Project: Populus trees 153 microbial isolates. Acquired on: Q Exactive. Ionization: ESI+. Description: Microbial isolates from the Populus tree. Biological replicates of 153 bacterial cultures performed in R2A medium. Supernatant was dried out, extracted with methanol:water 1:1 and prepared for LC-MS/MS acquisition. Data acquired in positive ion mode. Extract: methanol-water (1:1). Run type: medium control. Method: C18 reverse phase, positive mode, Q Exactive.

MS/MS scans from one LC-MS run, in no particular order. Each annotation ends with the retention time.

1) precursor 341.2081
[114.0552,15.2] [C5H8NO2+] / [132.1021,17.8] [C6H14NO2+] / [154.0500,5.7] [C7H8NO3+] / [164.1073,40.4] [C10H14NO+] / [182.1178,100.0] [C10H16NO2+] / [183.1494,5.5] [C10H19N2O+] /
[192.1022,7.1] [C11H14NO2+] / [200.1283,11.7] [C10H18NO3+] / [210.1126,15.7] [C11H16NO3+] / [228.1235,16.4] [C11H18NO4+] / [228.1595,6.7] [C12H22NO3+] / [267.1342,7.8] [C13H19N2O4+ (loss of C4H10O)] /
[295.2024,19.9] [C16H27N2O3+ (loss of CH2O2)] / [341.2080,29.2] [C17H29N2O5+ precursor]
Annotation: C17H29N2O5+; most likely C17H28N2O5 as [M+H]+. No structure assigned. Class: Carboxylic acids and derivatives. (p = 0.97). It comes off at 244 s.

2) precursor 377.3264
[101.0597,2.8] / [107.0703,11.8] [C4H11O3+] / [109.1012,2.8] / [113.0598,2.7] / [123.0806,4.8] [C8H11O+] / [130.0862,3.1] /
[133.0860,97.6] / [134.0895,3.2] / [151.0967,37.2] [C6H15O4+] / [177.1123,12.6] / [195.1229,100.0] [C8H19O5+] / [196.1263,6.3] /
[337.1264,3.7] / [337.1630,2.9]
Annotation: C21H45O5+; most likely C21H44O5 as [M+H]+. No structure assigned. Class: Organooxygen compounds. (p = 0.97). It comes off at 485 s.
Candidates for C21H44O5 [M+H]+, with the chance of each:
0.45 2-[2-[2-(2-tridecoxyethoxy)ethoxy]ethoxy]ethanol, CCCCCCCCCCCCCOCCOCCOCCOCCO
0.06 2-[2-[2-[2-(11-methyldodecoxy)ethoxy]ethoxy]ethoxy]ethanol, CC(C)CCCCCCCCCCOCCOCCOCCOCCO
0.49 other

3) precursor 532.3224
[103.0390,15.0] [C4H7O3+] / [120.0809,14.3] / [129.1024,12.3] / [133.0861,23.4] [C6H13O3+] / [136.0758,10.6] / [166.0865,11.1] [C9H12NO2+] /
[182.1179,17.8] [C10H16NO2+] / [189.0759,68.4] [C8H13O5+] / [229.1550,56.4] [C11H21N2O3+] / [231.1706,100.0] [C11H23N2O3+] / [256.1546,94.3] [C13H22NO4+] / [274.1650,23.2] [C13H24NO5+] /
[302.1601,75.7] [C14H24NO6+] / [311.1610,12.6] [C15H23N2O5+]
Annotation: C25H46N3O9+; most likely C25H45N3O9 as [M+H]+. No structure assigned. Class: Carboxylic acids and derivatives. (p = 0.94). It comes off at 231 s.

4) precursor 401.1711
[120.0809,44.9] / [123.0806,14.5] [C8H11O+] / [164.1072,76.3] [C10H14NO+] / [166.0864,15.0] [C9H12NO2+] / [180.1020,11.1] [C10H14NO2+] / [188.1440,12.1] [C13H18N+] /
[196.0758,11.8] [C13H10NO+] / [198.0917,98.0] [C13H12NO+] / [208.0970,100.0] [C11H14NO3+] / [209.1009,10.3] / [242.0814,28.6] [C14H12NO3+] / [266.1541,11.8] [C18H20NO+] /
[283.1813,37.8] [C18H23N2O+] / [311.1760,16.9] [C19H23N2O2+ (loss of C2H2O4)]
Annotation: C21H25N2O6+; most likely C21H24N2O6 as [M+H]+. No structure assigned. (p = 0.77). It comes off at 262 s.

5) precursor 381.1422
[121.0261,11.8] [C5H6NaO2+] / [136.0371,5.7] [C5H7NNaO2+] / [188.0684,14.7] [C9H11NNaO2+] / [190.0840,16.8] [C9H13NNaO2+] / [195.1495,2.6] / [225.1601,2.7] /
[234.0740,16.7] [C10H13NNaO4+] / [239.1158,4.9] [C13H16N2NaO+] / [240.0998,2.5] / [283.1057,72.0] [C14H16N2NaO3+ (loss of C5H6O2)] / [284.1090,5.3] / [337.1525,3.8] [C18H22N2NaO3+ (loss of CO2)] /
[338.2079,3.2] / [381.1426,100.0] [C19H22N2NaO5+ precursor]
Annotation: C19H22N2NaO5+; most likely C19H22N2O5 as [M+Na]+. No structure assigned. Class: Carboxylic acids and derivatives. (p = 0.90). It comes off at 210 s.

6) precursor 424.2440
[120.0810,23.1] / [166.0866,95.1] [C9H12NO2+] / [182.1180,17.7] [C10H16NO2+] / [184.0972,13.6] [C9H14NO3+] / [212.0921,72.6] [C10H14NO4+] / [213.0957,11.9] /
[265.1548,29.8] [C14H21N2O3+] / [279.1708,100.0] [C15H23N2O3+] / [279.2068,22.1] [C16H27N2O2+] / [280.1745,10.6] / [281.1865,56.3] [C15H25N2O3+] / [307.1657,25.4] [C16H23N2O4+] /
[327.1915,11.5] [C16H27N2O5+ (loss of C5H7NO)] / [424.2449,42.6] [C21H34N3O6+ precursor]
Annotation: The ion is C21H34N3O6+. (p = 0.98). It comes off at 220 s.

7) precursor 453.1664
[119.0731,3.8] / [120.0809,72.0] / [166.0865,20.2] [C9H12NO2+] / [170.0966,13.1] [C12H12N+] / [196.0759,7.8] [C13H10NO+] / [198.0915,100.0] [C13H12NO+] /
[199.0949,6.6] / [214.0865,11.5] [C13H12NO2+] / [216.1022,22.1] [C13H14NO2+] / [232.0970,4.7] [C13H14NO3+] / [242.0814,14.6] [C14H12NO3+] / [260.0921,34.1] [C14H14NO4+] /
[345.1602,4.3] [C22H21N2O2+] / [363.1704,3.3]
Annotation: C24H25N2O7+; most likely C24H24N2O7 as [M+H]+. No structure assigned. Class: Carboxylic acids and derivatives. (p = 0.95). It comes off at 277 s.

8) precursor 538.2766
[116.0707,51.6] [C5H10NO2+] / [120.0809,26.0] / [162.0916,32.0] [C10H12NO+] / [229.1550,12.3] [C11H21N2O3+] / [233.1652,22.5] [C14H21N2O+] / [246.1128,7.5] [C14H16NO3+] /
[261.1601,12.5] [C15H21N2O2+] / [275.1757,100.0] [C16H23N2O2+] / [276.1793,11.0] / [279.1342,11.5] [C14H19N2O4+] / [303.1707,32.6] [C17H23N2O3+] / [311.1758,15.1] [C19H23N2O2+] /
[339.1709,10.3] / [359.1969,23.4] [C20H27N2O4+]
Annotation: C26H40N3O9+; most likely C26H39N3O9 as [M+H]+. No structure assigned. Class: Carboxylic acids and derivatives. (p = 0.97). It comes off at 229 s.

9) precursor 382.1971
[120.0809,14.9] / [129.1022,8.4] / [136.0759,37.8] / [166.0865,100.0] [C9H12NO2+] / [167.0896,7.2] / [182.0814,7.6] [C9H12NO3+] /
[248.1281,6.8] [C14H18NO3+] / [279.1706,90.3] [C15H23N2O3+] / [280.1742,10.0] / [283.1054,13.1] [C13H17NO6+•] / [284.1276,7.6] [C17H18NO3+ (loss of CH10N2O3)] / [285.1445,7.8] [C13H21N2O5+ (loss of C5H7NO)] /
[307.1655,12.9] [C16H23N2O4+ (loss of C2H5NO2)] / [382.1971,33.1] [C18H28N3O6+ precursor]
Annotation: C18H28N3O6+; most likely C18H27N3O6 as [M+H]+. No structure assigned. (p = 0.93). It comes off at 190 s.

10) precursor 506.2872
[120.0809,48.4] / [132.1020,4.0] [C6H14NO2+] / [182.1177,3.9] / [199.1805,3.4] / [216.1023,8.1] [C13H14NO2+] / [228.1232,6.5] [C11H18NO4+] /
[234.1128,49.0] [C13H16NO3+] / [244.0971,7.1] [C14H14NO3+] / [245.1863,45.1] [C12H25N2O3+] / [246.1894,3.0] / [262.1077,100.0] [C14H16NO4+] / [263.1111,7.5] /
[359.1603,7.9] [C19H23N2O5+] / [375.1920,4.0]
Annotation: C26H40N3O7+; most likely C26H39N3O7 as [M+H]+. No structure assigned. Class: Polypeptides. (p = 0.91). It comes off at 302 s.

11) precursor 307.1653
[105.0700,3.4] / [110.0714,2.4] / [114.0915,3.7] / [120.0809,12.9] / [129.1023,2.9] / [134.0966,12.0] [C9H12N+] /
[144.0809,7.6] [C10H10N+] / [160.0970,3.3] / [162.0916,100.0] [C10H12NO+] / [163.0948,5.2] / [206.0450,3.1] / [239.1393,2.2] /
[261.1600,3.1] / [307.1657,11.1] [C16H23N2O4+ precursor]
Annotation: C16H23N2O4+; most likely C16H22N2O4 as [M+H]+. No structure assigned. Class: Carboxylic acids and derivatives. (p = 0.98). It comes off at 180 s.
